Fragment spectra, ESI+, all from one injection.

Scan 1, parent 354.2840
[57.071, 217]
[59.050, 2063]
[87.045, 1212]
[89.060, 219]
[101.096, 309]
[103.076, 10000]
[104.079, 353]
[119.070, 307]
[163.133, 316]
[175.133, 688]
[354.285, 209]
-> Likely formula C17H36O6 ([M+NH4]+, ion C17H40NO6+). Likely class: Organooxygen compounds. Estimated probability 0.95. tR 6.5 min.
Fragment ions: 354.285 = precursor; 175.133 = C9H19O3+; 103.076 = C5H11O2+; 87.045 = C4H7O2+; 59.050 = C3H7O+
Ranked candidates for C17H36O6 [M+NH4]+: 0.42 CCCCOCCOCCOCOCCOCCOCCCC; 0.58 not listed

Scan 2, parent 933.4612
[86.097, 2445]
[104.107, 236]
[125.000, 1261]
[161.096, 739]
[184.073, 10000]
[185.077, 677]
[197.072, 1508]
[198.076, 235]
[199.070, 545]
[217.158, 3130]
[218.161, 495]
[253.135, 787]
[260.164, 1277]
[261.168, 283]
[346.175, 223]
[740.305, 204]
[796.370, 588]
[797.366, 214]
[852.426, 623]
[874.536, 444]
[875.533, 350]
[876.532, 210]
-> Unknown. tR 6.6 min.

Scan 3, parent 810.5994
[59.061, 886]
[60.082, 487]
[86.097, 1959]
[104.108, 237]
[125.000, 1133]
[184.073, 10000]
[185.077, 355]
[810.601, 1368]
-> [M+H]+ of PC 38:4, C46H84NO8P (rule-based lipid annotation). tR 6.5 min.
Fragment ions: 810.601 = precursor; 125.000 = C2H6O4P+; 86.097 = C5H12N+; 60.082 = C3H10N+

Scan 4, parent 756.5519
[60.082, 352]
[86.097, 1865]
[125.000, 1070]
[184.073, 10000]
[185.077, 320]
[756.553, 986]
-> PC 34:3, C42H78NO8P, [M+H]+; phosphatidylcholine by its class-specific fragments. tR 6.6 min.
Fragment ions: 756.553 = precursor; 125.000 = C2H6O4P+; 86.097 = C5H12N+

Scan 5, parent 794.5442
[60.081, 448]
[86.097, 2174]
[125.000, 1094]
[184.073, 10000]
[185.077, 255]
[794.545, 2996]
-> Unassigned. tR 6.5 min.

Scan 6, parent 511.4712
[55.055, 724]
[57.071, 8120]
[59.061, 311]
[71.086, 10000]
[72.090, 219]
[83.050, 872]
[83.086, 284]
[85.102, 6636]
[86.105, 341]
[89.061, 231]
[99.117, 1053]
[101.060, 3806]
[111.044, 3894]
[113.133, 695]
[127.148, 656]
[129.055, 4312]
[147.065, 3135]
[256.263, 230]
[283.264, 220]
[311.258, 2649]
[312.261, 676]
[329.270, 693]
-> Composition C32H63O4+; not identified further. Likely class: Fatty Acyls. Estimated probability 0.99. tR 6.7 min.
Fragment ions: 329.270 = C19H37O4+; 311.258 = C19H35O3+; 147.065 = C6H11O4+; 129.055 = C6H9O3+; 127.148 = C9H19+; 113.133 = C8H17+; 111.044 = C6H7O2+; 101.060 = C5H9O2+; 99.117 = C7H15+; 85.102 = C6H13+; 83.050 = C5H7O+; 71.086 = C5H11+; 57.071 = C4H9+; 55.055 = C4H7+

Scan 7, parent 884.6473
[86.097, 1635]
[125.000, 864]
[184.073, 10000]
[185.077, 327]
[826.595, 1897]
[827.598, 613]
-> No confident match or formula. tR 6.7 min.

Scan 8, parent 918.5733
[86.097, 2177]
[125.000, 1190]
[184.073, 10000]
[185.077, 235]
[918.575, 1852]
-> Unknown. tR 6.8 min.

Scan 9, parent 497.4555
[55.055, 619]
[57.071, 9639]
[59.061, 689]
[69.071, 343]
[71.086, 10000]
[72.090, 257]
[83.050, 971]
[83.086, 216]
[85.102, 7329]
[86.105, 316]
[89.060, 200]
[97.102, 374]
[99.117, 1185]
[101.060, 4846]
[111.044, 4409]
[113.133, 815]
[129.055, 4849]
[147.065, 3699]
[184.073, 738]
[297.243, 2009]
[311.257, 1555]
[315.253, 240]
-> Composition C31H61O4+; not identified further. Likely class: Fatty Acyls. Estimated probability 0.99. tR 6.7 min.
Fragment ions: 311.257 = C19H35O3+; 297.243 = C18H33O3+; 147.065 = C6H11O4+; 129.055 = C6H9O3+; 113.133 = C8H17+; 111.044 = C6H7O2+; 101.060 = C5H9O2+; 99.117 = C7H15+; 85.102 = C6H13+; 83.050 = C5H7O+; 71.086 = C5H11+; 57.071 = C4H9+; 55.055 = C4H7+

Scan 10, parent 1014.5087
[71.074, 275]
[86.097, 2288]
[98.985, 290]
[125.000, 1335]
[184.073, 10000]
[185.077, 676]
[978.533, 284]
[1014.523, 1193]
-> Not annotated. tR 6.7 min.

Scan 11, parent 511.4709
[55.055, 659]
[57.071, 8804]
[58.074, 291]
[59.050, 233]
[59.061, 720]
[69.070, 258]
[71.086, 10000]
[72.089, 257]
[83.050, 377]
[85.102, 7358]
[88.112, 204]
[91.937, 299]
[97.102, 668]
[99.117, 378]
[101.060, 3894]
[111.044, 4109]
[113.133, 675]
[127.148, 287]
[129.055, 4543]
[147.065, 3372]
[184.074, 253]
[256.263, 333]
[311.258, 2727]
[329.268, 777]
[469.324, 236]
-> Composition C32H63O4+; not identified further. Likely class: Fatty Acyls. Estimated probability 0.99. tR 6.5 min.
Fragment ions: 329.268 = C19H37O4+; 311.258 = C19H35O3+; 147.065 = C6H11O4+; 129.055 = C6H9O3+; 113.133 = C8H17+; 111.044 = C6H7O2+; 101.060 = C5H9O2+; 97.102 = C7H13+; 85.102 = C6H13+; 71.086 = C5H11+; 57.071 = C4H9+; 55.055 = C4H7+

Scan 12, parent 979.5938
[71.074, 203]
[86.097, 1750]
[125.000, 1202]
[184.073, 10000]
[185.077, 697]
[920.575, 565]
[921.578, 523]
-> Unknown. tR 6.8 min.

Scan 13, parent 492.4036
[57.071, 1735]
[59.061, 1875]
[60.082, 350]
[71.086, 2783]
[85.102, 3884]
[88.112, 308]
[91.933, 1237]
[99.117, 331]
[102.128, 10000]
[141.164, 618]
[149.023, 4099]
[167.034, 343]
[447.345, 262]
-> Composition C30H54NO4+; not identified further. Likely class: Benzene and substituted derivatives. Estimated probability 0.97. tR 6.8 min.
Fragment ions: 149.023 = C8H5O3+; 141.164 = C10H21+; 85.102 = C6H13+; 71.086 = C5H11+; 57.071 = C4H9+

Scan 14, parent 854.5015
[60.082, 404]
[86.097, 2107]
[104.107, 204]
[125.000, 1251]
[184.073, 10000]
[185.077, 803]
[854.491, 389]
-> No annotation. tR 6.6 min.

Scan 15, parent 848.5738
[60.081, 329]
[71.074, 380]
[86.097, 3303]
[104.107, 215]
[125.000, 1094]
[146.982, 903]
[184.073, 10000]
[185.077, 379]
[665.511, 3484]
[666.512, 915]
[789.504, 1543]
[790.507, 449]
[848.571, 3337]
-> Likely formula C48H82NO9P ([M+H]+, ion C48H83NO9P+). Likely class: Glycerophospholipids. Estimated probability 0.90. tR 6.7 min.
Fragment ions: 789.504 = C45H74O9P+ (C3H9N lost); 125.000 = C2H6O4P+; 86.097 = C5H12N+

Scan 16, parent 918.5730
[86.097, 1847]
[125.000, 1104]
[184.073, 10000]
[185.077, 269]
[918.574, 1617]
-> Unknown. tR 6.6 min.

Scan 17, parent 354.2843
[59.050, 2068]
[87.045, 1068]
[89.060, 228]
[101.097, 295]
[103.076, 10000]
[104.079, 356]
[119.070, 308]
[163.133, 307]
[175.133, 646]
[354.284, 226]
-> Likely formula C17H36O6 ([M+NH4]+, ion C17H40NO6+). Likely class: Organooxygen compounds. Estimated probability 0.95. tR 6.7 min.
Fragment ions: 354.284 = precursor; 175.133 = C9H19O3+; 103.076 = C5H11O2+; 87.045 = C4H7O2+; 59.050 = C3H7O+
Ranked candidates for C17H36O6 [M+NH4]+: 0.42 CCCCOCCOCCOCOCCOCCOCCCC; 0.58 not listed

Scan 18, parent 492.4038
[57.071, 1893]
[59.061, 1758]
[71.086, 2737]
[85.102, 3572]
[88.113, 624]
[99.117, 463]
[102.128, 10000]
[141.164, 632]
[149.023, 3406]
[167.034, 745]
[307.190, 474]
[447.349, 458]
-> Composition C30H54NO4+; not identified further. Likely class: Benzene and substituted derivatives. Estimated probability 0.97. tR 6.6 min.
Fragment ions: 447.349 = C28H47O4+ (C2H7N lost); 307.190 = C18H27O4+; 167.034 = C8H7O4+; 149.023 = C8H5O3+; 141.164 = C10H21+; 99.117 = C7H15+; 85.102 = C6H13+; 71.086 = C5H11+; 57.071 = C4H9+

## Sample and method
Sample origin: Homo sapiens
Study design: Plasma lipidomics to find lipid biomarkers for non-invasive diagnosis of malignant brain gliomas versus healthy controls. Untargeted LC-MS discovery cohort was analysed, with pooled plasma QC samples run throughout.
Extract: chloroform/methanol (2:1)
Material: plasma
Study: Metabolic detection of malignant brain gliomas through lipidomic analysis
Keywords: Malignant brain gliomas, Lipidomics
Repository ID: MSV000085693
